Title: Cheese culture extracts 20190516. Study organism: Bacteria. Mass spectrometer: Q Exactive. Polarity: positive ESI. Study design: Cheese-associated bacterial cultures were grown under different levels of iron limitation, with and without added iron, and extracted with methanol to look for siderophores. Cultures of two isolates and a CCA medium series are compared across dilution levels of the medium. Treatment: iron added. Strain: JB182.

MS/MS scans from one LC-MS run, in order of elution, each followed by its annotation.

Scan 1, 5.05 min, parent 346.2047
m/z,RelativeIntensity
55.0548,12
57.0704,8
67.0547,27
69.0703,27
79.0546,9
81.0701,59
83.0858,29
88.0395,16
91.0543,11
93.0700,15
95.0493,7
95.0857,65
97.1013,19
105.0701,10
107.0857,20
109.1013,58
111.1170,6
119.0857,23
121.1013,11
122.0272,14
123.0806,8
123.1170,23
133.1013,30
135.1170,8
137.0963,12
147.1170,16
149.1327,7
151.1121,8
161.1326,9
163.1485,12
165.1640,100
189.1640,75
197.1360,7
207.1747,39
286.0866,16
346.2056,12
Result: The ion is C17H32NO4S+.
Peaks: 55.0548 = C4H7+; 57.0704 = C4H9+; 67.0547 = C5H7+; 69.0703 = C5H9+; 79.0546 = C6H7+; 81.0701 = C6H9+; 83.0858 = C6H11+; 88.0395 = C3H6NO2+; 91.0543 = C7H7+; 93.0700 = C7H9+; 95.0493 = C6H7O+; 95.0857 = C7H11+; 97.1013 = C7H13+; 105.0701 = C8H9+; 107.0857 = C8H11+; 109.1013 = C8H13+; 111.1170 = C8H15+; 119.0857 = C9H11+; 121.1013 = C9H13+; 122.0272 = C3H8NO2S+; 123.0806 = C8H11O+; 123.1170 = C9H15+; 133.1013 = C10H13+; 135.1170 = C10H15+; 137.0963 = C9H13O+; 147.1170 = C11H15+; 149.1327 = C11H17+; 151.1121 = C10H15O+; 161.1326 = C12H17+; 163.1485 = C12H19+; 165.1640 = C12H21+; 189.1640 = C14H21+; 197.1360 = C12H21S+; 207.1747 = C14H23O+; 346.2056 = C17H32NO4S+ (precursor)

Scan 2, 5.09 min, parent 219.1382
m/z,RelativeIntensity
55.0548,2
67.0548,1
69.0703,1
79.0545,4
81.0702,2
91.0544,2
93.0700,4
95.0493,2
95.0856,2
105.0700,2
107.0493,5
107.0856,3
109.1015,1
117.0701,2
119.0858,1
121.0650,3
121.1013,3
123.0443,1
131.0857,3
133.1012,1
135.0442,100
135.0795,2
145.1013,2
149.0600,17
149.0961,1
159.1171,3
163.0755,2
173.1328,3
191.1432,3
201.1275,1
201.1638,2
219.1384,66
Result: The ion is C14H19O2+.
Peaks: 79.0545 = C6H7+; 93.0700 = C7H9+; 107.0493 = C7H7O+; 135.0442 = C8H7O2+; 149.0600 = C9H9O2+; 219.1384 = C14H19O2+ (precursor)

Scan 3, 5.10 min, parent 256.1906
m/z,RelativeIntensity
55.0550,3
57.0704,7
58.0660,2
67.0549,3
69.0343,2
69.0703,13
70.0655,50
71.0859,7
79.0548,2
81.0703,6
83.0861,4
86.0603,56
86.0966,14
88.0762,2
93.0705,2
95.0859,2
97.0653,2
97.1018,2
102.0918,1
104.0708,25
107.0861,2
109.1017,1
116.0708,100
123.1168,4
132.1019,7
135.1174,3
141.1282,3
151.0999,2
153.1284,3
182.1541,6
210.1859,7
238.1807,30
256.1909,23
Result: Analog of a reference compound (CCCCCCCCC(=O)NC(CCC)C(=O)O); mass difference -2.0157, -H2. That gives C14H25NO3 ([M+H]+). The scaffold is a hypothesis.
Peaks: 55.0550 = C4H7+; 57.0704 = C4H9+; 67.0549 = C5H7+; 69.0703 = C5H9+; 70.0655 = C4H8N+; 71.0859 = C5H11+; 79.0548 = C6H7+; 81.0703 = C6H9+; 83.0861 = C6H11+; 86.0603 = C4H8NO+; 86.0966 = C5H12N+; 93.0705 = C7H9+; 95.0859 = C7H11+; 97.0653 = C6H9O+; 97.1018 = C7H13+; 107.0861 = C8H11+; 109.1017 = C8H13+; 116.0708 = C5H10NO2+; 123.1168 = C9H15+; 132.1019 = C6H14NO2+; 141.1282 = C9H17O+; 210.1859 = C13H24NO+; 238.1807 = C14H24NO2+; 256.1909 = C14H26NO3+ (precursor)

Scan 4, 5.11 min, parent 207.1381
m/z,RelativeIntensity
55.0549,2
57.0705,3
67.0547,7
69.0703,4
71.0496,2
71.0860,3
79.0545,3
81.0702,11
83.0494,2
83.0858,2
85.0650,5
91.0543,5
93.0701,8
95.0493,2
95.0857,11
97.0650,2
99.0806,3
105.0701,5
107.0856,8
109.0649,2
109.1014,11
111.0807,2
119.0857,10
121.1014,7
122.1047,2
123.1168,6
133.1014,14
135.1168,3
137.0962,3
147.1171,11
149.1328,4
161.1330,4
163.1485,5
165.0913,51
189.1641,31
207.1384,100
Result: The ion is C13H19O2+.
Peaks: 55.0549 = C4H7+; 57.0705 = C4H9+; 67.0547 = C5H7+; 69.0703 = C5H9+; 71.0496 = C4H7O+; 71.0860 = C5H11+; 79.0545 = C6H7+; 81.0702 = C6H9+; 83.0858 = C6H11+; 85.0650 = C5H9O+; 91.0543 = C7H7+; 93.0701 = C7H9+; 95.0493 = C6H7O+; 95.0857 = C7H11+; 97.0650 = C6H9O+; 99.0806 = C6H11O+; 105.0701 = C8H9+; 107.0856 = C8H11+; 109.0649 = C7H9O+; 109.1014 = C8H13+; 119.0857 = C9H11+; 121.1014 = C9H13+; 123.1168 = C9H15+; 133.1014 = C10H13+; 135.1168 = C10H15+; 137.0962 = C9H13O+; 147.1171 = C11H15+; 149.1328 = C11H17+; 161.1330 = C12H17+; 163.1485 = C12H19+; 165.0913 = C10H13O2+; 207.1384 = C13H19O2+ (precursor)

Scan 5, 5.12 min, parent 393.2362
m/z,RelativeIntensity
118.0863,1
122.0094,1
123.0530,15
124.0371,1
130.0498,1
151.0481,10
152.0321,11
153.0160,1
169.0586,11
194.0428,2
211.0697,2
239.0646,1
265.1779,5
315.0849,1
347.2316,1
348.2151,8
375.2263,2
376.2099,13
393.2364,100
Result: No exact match. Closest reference: 3-hydroxylauroyl glutamine, CCCCCCCCCC(O)CC(=O)NC(CCC(N)=O)C(=O)O ([M+Na]+ 367.2203), shifted by +26.0157 (+C2H2). Ion C19H34N2NaO5+, neutral C19H34N2O5. Most simply C2H2 more (two carbons and a double bond), position undetermined.
Peaks: 123.0530 = C4H8N2NaO+; 151.0481 = C5H8N2NaO2+; 152.0321 = C5H7NNaO3+; 169.0586 = C5H10N2NaO3+; 194.0428 = C7H9NNaO4+; 211.0697 = C7H12N2NaO4+; 265.1779 = C14H26NaO3+; 348.2151 = C18H31NNaO4+; 375.2263 = C19H32N2NaO4+; 376.2099 = C19H31NNaO5+; 393.2364 = C19H34N2NaO5+ (precursor)

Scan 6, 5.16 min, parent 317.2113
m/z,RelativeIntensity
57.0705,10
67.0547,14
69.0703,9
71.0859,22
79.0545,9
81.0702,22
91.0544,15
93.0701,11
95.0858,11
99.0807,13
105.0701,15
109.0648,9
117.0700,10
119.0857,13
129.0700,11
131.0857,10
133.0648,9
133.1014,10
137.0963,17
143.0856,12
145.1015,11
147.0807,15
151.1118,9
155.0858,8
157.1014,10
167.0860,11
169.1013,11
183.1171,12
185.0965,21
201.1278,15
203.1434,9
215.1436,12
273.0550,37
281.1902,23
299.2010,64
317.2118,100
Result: The ion is C20H29O3+.
Ranked candidates: 7-[2-oxo-4-(3-oxooct-1-enyl)cyclopentyl]hept-5-enoic acid, CCCCCC(=O)C=CC1CC(=O)C(CC=CCCCC(=O)O)C1 as [M+H-H2O]+ 0.20; prostaglandin J2, CCCCCC(O)C=CC1=C(C=CCCCCC(=O)O)CCC1=O as [M+H-H2O]+ 0.11; CCCCC=CC=CC1=C(C=CCCCCC(=O)O)CCC1=O as [M+H]+ 0.04; none of these 0.65
Peaks: 57.0705 = C4H9+; 67.0547 = C5H7+; 69.0703 = C5H9+; 71.0859 = C5H11+; 79.0545 = C6H7+; 81.0702 = C6H9+; 91.0544 = C7H7+; 93.0701 = C7H9+; 95.0858 = C7H11+; 99.0807 = C6H11O+; 105.0701 = C8H9+; 109.0648 = C7H9O+; 117.0700 = C9H9+; 119.0857 = C9H11+; 129.0700 = C10H9+; 131.0857 = C10H11+; 133.0648 = C9H9O+; 133.1014 = C10H13+; 137.0963 = C9H13O+; 143.0856 = C11H11+; 145.1015 = C11H13+; 147.0807 = C10H11O+; 151.1118 = C10H15O+; 155.0858 = C12H11+; 157.1014 = C12H13+; 167.0860 = C13H11+; 169.1013 = C13H13+; 183.1171 = C14H15+; 185.0965 = C13H13O+; 201.1278 = C14H17O+; 203.1434 = C14H19O+; 215.1436 = C15H19O+; 281.1902 = C20H25O+; 299.2010 = C20H27O2+; 317.2118 = C20H29O3+ (precursor)

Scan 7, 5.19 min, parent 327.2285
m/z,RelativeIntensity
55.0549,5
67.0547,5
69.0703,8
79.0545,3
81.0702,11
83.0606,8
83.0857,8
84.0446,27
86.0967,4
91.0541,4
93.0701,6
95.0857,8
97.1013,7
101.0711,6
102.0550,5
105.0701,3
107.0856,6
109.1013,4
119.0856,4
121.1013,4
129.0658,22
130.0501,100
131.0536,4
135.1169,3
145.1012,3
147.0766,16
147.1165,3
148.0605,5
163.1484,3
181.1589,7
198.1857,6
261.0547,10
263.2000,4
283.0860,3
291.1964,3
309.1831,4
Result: The ion is C17H31N2O4+. Likely class: Carboxylic acids and derivatives.
Peaks: 55.0549 = C4H7+; 67.0547 = C5H7+; 69.0703 = C5H9+; 81.0702 = C6H9+; 83.0606 = C4H7N2+; 83.0857 = C6H11+; 84.0446 = C4H6NO+; 93.0701 = C7H9+; 95.0857 = C7H11+; 97.1013 = C7H13+; 101.0711 = C4H9N2O+; 102.0550 = C4H8NO2+; 107.0856 = C8H11+; 119.0856 = C9H11+; 129.0658 = C5H9N2O2+; 130.0501 = C5H8NO3+; 147.0766 = C5H11N2O3+; 148.0605 = C5H10NO4+; 181.1589 = C12H21O+; 198.1857 = C12H24NO+

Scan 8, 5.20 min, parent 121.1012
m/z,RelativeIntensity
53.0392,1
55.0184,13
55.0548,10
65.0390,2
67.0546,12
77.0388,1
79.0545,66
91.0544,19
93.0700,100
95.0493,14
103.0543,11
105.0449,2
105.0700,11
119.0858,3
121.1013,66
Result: The ion is C9H13+.
Peaks: 55.0548 = C4H7+; 67.0546 = C5H7+; 79.0545 = C6H7+; 91.0544 = C7H7+; 93.0700 = C7H9+; 105.0700 = C8H9+; 121.1013 = C9H13+ (precursor)

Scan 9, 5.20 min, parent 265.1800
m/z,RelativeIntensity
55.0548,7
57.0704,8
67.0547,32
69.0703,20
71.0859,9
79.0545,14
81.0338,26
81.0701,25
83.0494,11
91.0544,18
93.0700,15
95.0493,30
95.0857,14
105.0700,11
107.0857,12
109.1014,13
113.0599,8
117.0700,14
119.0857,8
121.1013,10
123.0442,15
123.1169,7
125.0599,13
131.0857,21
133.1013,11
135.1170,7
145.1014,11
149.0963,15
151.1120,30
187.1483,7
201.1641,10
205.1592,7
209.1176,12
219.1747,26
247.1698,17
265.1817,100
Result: The ion is C16H25O3+.
Peaks: 55.0548 = C4H7+; 57.0704 = C4H9+; 67.0547 = C5H7+; 69.0703 = C5H9+; 71.0859 = C5H11+; 79.0545 = C6H7+; 81.0338 = C5H5O+; 81.0701 = C6H9+; 83.0494 = C5H7O+; 91.0544 = C7H7+; 93.0700 = C7H9+; 95.0493 = C6H7O+; 95.0857 = C7H11+; 105.0700 = C8H9+; 107.0857 = C8H11+; 109.1014 = C8H13+; 113.0599 = C6H9O2+; 117.0700 = C9H9+; 119.0857 = C9H11+; 121.1013 = C9H13+; 123.0442 = C7H7O2+; 123.1169 = C9H15+; 125.0599 = C7H9O2+; 131.0857 = C10H11+; 133.1013 = C10H13+; 135.1170 = C10H15+; 145.1014 = C11H13+; 149.0963 = C10H13O+; 151.1120 = C10H15O+; 187.1483 = C14H19+; 201.1641 = C15H21+; 205.1592 = C14H21O+; 209.1176 = C12H17O3+; 219.1747 = C15H23O+; 247.1698 = C16H23O2+; 265.1817 = C16H25O3+ (precursor)

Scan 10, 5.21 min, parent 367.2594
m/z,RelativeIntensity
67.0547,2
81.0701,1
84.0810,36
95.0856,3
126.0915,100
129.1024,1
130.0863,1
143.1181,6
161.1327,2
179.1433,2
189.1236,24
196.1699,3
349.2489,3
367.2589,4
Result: Likely formula C20H34N2O4 ([M+H]+, ion C20H35N2O4+).
Peaks: 84.0810 = C5H10N+; 126.0915 = C7H12NO+; 143.1181 = C7H15N2O+; 189.1236 = C8H17N2O3+; 367.2589 = C20H35N2O4+ (precursor)

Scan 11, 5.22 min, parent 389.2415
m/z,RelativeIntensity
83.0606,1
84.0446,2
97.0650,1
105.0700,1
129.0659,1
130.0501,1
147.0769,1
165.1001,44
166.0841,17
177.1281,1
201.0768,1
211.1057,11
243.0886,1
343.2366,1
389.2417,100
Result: Likely formula C20H34N2O4 ([M+Na]+, ion C20H34N2NaO4+).
Peaks: 165.1001 = C7H14N2NaO+; 166.0841 = C7H13NNaO2+; 211.1057 = C8H16N2NaO3+; 389.2417 = C20H34N2NaO4+ (precursor)

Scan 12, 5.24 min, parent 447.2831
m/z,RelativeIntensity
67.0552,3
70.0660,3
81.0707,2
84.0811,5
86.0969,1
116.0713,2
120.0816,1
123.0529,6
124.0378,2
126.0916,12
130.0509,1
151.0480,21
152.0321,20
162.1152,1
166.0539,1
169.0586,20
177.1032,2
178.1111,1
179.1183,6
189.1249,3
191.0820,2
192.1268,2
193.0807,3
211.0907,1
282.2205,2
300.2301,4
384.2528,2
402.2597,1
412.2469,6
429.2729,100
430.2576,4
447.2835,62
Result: Likely formula C23H40N2O5 ([M+Na]+, ion C23H40N2NaO5+). Likely class: Carboxylic acids and derivatives.
Peaks: 84.0811 = C5H10N+; 123.0529 = C4H8N2NaO+; 126.0916 = C7H12NO+; 151.0480 = C5H8N2NaO2+; 152.0321 = C5H7NNaO3+; 169.0586 = C5H10N2NaO3+; 179.1183 = C10H15N2O+; 300.2301 = C18H31NNaO+; 429.2729 = C23H38N2NaO4+; 430.2576 = C23H37NNaO5+; 447.2835 = C23H40N2NaO5+ (precursor)
